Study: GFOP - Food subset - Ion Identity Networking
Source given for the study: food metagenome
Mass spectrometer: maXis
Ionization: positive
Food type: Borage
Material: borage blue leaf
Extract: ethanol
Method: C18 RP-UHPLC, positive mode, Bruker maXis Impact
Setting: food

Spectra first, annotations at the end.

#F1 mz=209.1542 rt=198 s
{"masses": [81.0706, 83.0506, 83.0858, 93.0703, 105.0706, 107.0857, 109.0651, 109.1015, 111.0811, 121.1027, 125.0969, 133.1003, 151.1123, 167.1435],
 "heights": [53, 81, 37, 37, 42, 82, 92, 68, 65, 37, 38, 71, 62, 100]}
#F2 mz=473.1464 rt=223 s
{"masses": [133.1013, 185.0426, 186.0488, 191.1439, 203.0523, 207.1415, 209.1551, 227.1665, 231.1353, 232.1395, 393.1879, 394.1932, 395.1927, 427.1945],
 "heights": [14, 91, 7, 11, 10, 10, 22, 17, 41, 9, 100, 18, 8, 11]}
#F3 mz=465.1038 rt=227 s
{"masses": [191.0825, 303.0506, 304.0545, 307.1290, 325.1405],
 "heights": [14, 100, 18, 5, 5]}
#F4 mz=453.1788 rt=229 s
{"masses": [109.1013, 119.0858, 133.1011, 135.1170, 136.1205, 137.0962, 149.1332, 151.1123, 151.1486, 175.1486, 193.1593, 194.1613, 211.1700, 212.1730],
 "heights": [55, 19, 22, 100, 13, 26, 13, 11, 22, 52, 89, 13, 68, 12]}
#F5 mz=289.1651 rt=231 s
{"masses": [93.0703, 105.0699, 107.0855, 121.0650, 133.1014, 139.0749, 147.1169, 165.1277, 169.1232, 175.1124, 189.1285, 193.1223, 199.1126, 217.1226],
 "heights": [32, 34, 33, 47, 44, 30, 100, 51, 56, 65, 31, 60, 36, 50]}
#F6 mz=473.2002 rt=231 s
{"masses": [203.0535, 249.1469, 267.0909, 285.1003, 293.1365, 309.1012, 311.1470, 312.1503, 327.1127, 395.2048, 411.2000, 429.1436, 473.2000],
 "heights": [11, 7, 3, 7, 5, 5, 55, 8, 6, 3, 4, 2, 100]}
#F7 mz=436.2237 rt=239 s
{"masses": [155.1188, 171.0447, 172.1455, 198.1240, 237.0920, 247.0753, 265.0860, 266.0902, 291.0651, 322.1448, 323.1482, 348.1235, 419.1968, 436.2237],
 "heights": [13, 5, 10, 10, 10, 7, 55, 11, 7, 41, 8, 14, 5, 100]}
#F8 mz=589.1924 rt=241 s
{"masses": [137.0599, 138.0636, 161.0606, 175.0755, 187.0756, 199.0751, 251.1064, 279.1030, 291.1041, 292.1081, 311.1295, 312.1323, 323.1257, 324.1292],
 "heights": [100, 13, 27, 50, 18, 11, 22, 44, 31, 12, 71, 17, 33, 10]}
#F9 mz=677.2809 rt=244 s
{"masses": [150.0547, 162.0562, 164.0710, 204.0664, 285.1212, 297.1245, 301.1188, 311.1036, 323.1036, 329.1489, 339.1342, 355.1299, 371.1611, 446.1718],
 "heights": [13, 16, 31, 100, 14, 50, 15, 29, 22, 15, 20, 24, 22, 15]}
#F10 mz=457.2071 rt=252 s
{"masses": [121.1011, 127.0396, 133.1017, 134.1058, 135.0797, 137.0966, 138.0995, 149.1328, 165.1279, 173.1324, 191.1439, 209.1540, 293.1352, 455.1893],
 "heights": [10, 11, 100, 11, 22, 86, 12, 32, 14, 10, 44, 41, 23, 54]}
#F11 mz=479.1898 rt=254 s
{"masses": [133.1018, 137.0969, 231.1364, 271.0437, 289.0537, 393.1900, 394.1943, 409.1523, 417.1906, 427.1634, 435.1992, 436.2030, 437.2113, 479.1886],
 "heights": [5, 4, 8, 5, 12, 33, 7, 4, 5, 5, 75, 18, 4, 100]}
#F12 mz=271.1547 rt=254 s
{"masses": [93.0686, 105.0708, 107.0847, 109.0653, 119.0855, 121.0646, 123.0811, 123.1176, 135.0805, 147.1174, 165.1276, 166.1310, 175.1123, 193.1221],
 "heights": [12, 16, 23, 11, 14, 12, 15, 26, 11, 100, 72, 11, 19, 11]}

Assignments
F1 (209.1542): Composition C13H21O2+; not identified further.
Fragment ions: 167.1435 = C11H19O+ loss of C2H2O; 151.1123 = C10H15O+ loss of C3H6O; 125.0969 = C8H13O+ loss of C5H8O; 111.0811 = C7H11O+ loss of C6H10O; 109.1015 = C8H13+; 109.0651 = C7H9O+; 107.0857 = C8H11+; 105.0706 = C8H9+; 93.0703 = C7H9+; 83.0858 = C6H11+; 81.0706 = C6H9+
F2 (473.1464): Ion C19H30NaO10S+, likely [M+Na]+ of C19H30O10S; structure open.
Structure candidates for C19H30O10S [M+Na]+, most likely first: 0.11 CC1=CC(=O)CC(C)(C)C1C=CC(C)OC1OC(CO)C(O)C(OS(=O)(=O)O)C1O (in silico); 0.05 CC1=CC(=O)CC(C)(C)C1C=CC(C)OC1OC(CO)C(O)C(O)C1OS(=O)(=O)O (in silico); 0.84 not listed
Fragment ions: 393.1879 = C19H30NaO7+ loss of SO3; 231.1353 = C13H20NaO2+; 209.1551 = C13H21O2+; 207.1415 = C10H23O2S+; 191.1439 = C13H19O+; 133.1013 = C10H13+
F3 (465.1038): Composition C21H21O12+; not identified further. Likely class: Flavonoids.
Fragment ions: 303.0506 = C15H11O7+
F4 (453.1788): Ion C19H33O10S+, likely [M+H]+ of C19H32O10S; structure open. Likely class: Fatty Acyls.
Structure candidates for C19H32O10S [M+H]+, most likely first: 0.11 CC1=CC(=O)CC(C)(C)C1CCC(C)OC1OC(COS(=O)(=O)O)C(O)C(O)C1O; 0.07 CC1=CC(=O)CC(C)(C)C1CCC(C)OC1OC(CO)C(O)C(OS(=O)(=O)O)C1O (in silico); 0.82 not listed
Fragment ions: 211.1700 = C13H23O2+; 193.1593 = C13H21O+; 175.1486 = C13H19+; 151.1486 = C11H19+; 151.1123 = C10H15O+; 149.1332 = C11H17+; 137.0962 = C9H13O+; 135.1170 = C10H15+; 133.1011 = C10H13+; 119.0858 = C9H11+; 109.1013 = C8H13+
F5 (289.1651): Ion C14H25O6+, likely [M+H]+ of C14H24O6; structure open.
Structure candidates for C14H24O6 [M+H]+, most likely first: 0.48 3,10-dihydroxy-4,9-dimethyldodec-6-enedioic acid, CC(CC=CCC(C)C(O)CC(=O)O)C(O)CC(=O)O; 0.52 not listed
Fragment ions: 217.1226 = C14H17O2+ loss of H8O4; 199.1126 = C14H15O+ loss of H10O5; 193.1223 = C12H17O2+ loss of C2H8O4; 189.1285 = C13H17O+; 175.1124 = C12H15O+; 169.1232 = C10H17O2+; 165.1277 = C11H17O+; 147.1169 = C11H15+; 139.0749 = C8H11O2+; 133.1014 = C10H13+; 121.0650 = C8H9O+; 107.0855 = C8H11+; 105.0699 = C8H9+; 93.0703 = C7H9+
F6 (473.2002): Ion C20H34NaO11+, likely [M+Na]+ of C20H34O11; structure open.
Fragment ions: 473.2000 = C20H34NaO11+ (precursor); 411.2000 = C19H32NaO8+ loss of CH2O3; 395.2048 = C19H32NaO7+ loss of CH2O4; 311.1470 = C14H24NaO6+; 293.1365 = C14H22NaO5+; 249.1469 = C13H22NaO3+; 203.0535 = C6H12NaO6+
F7 (436.2237): Ion C25H30N3O4+, likely [M+H]+ of C25H29N3O4; structure open.
Structure candidates for C25H29N3O4 [M+H]+, most likely first: 0.19 Cadabicine, O=C1C=Cc2ccc(O)c(c2)Oc2ccc(cc2)C=CC(=O)NCCCNCCCCN1; 0.03 O=C1C=Cc2ccc(cc2)Oc2cc(ccc2O)C=CC(=O)NCCCNCCCCN1 (in silico); 0.78 not listed
Fragment ions: 436.2237 = C25H30N3O4+ (precursor); 419.1968 = C25H27N2O4+ loss of NH3; 348.1235 = C21H18NO4+ loss of C4H12N2; 322.1448 = C20H20NO3+; 291.0651 = C18H11O4+; 265.0860 = C17H13O3+; 247.0753 = C17H11O2+; 237.0920 = C16H13O2+; 198.1240 = C9H16N3O2+; 172.1455 = C8H18N3O+; 171.0447 = C11H7O2+; 155.1188 = C8H15N2O+
F8 (589.1924): Composition C29H33O13+; not identified further.
Fragment ions: 311.1295 = C19H19O4+; 279.1030 = C18H15O3+; 251.1064 = C17H15O2+; 199.0751 = C13H11O2+; 187.0756 = C12H11O2+; 175.0755 = C11H11O2+; 161.0606 = C10H9O2+; 137.0599 = C8H9O2+
F9 (677.2809): Ion C35H41N4O10+, likely [M+H]+ of C35H40N4O10; structure open. Likely class: Tetrapyrroles and derivatives.
Fragment ions: 446.1718 = C25H24N3O5+; 371.1611 = C20H23N2O5+; 355.1299 = C19H19N2O5+; 339.1342 = C19H19N2O4+; 329.1489 = C18H21N2O4+; 323.1036 = C18H15N2O4+; 311.1036 = C17H15N2O4+; 301.1188 = C16H17N2O4+; 297.1245 = C17H17N2O3+; 204.0664 = C11H10NO3+; 164.0710 = C9H10NO2+; 162.0562 = C9H8NO2+; 150.0547 = C8H8NO2+
F10 (457.2071): Ion C22H33O10+, likely [M+H]+ of C22H32O10; structure open. Likely class: Fatty Acyls.
Structure candidates for C22H32O10 [M+H]+, most likely first: 0.19 CC1=CC(=O)CC(C)(C)C1C=CC(C)OC1OC(COC(=O)CC(=O)O)C(O)C(O)C1O (in silico); 0.81 not listed
Fragment ions: 209.1540 = C13H21O2+; 191.1439 = C13H19O+; 173.1324 = C13H17+; 165.1279 = C11H17O+; 149.1328 = C11H17+; 137.0966 = C9H13O+; 133.1017 = C10H13+; 127.0396 = C6H7O3+; 121.1011 = C9H13+
F11 (479.1898): Ion C22H32NaO10+, likely [M+Na]+ of C22H32O10; structure open.
Structure candidates for C22H32O10 [M+Na]+, most likely first: 0.19 CC1=CC(=O)CC(C)(C)C1C=CC(C)OC1OC(COC(=O)CC(=O)O)C(O)C(O)C1O (in silico); 0.81 not listed
Fragment ions: 479.1886 = C22H32NaO10+ (precursor); 435.1992 = C21H32NaO8+ loss of CO2; 427.1634 = C20H27O10+ loss of C2H5Na; 417.1906 = C21H30NaO7+ loss of CH2O3; 409.1523 = C20H25O9+ loss of C2H7NaO; 393.1900 = C19H30NaO7+ loss of C3H2O3; 289.0537 = C9H14NaO9+; 271.0437 = C9H12NaO8+; 231.1364 = C13H20NaO2+; 137.0969 = C9H13O+; 133.1018 = C10H13+
F12 (271.1547): Ion C14H23O5+, likely [M+H]+ of C14H22O5; structure open.
Structure candidates for C14H22O5 [M+H]+, most likely first: 0.12 10-hydroxy-4,9-dimethyldodeca-3,6-dienedioic acid, CC(=CCC(=O)O)CC=CCC(C)C(O)CC(=O)O; 0.88 not listed
Fragment ions: 193.1221 = C12H17O2+ loss of C2H6O3; 175.1123 = C12H15O+ loss of C2H8O4; 165.1276 = C11H17O+; 147.1174 = C11H15+; 135.0805 = C9H11O+; 123.1176 = C9H15+; 123.0811 = C8H11O+; 121.0646 = C8H9O+; 119.0855 = C9H11+; 109.0653 = C7H9O+; 105.0708 = C8H9+
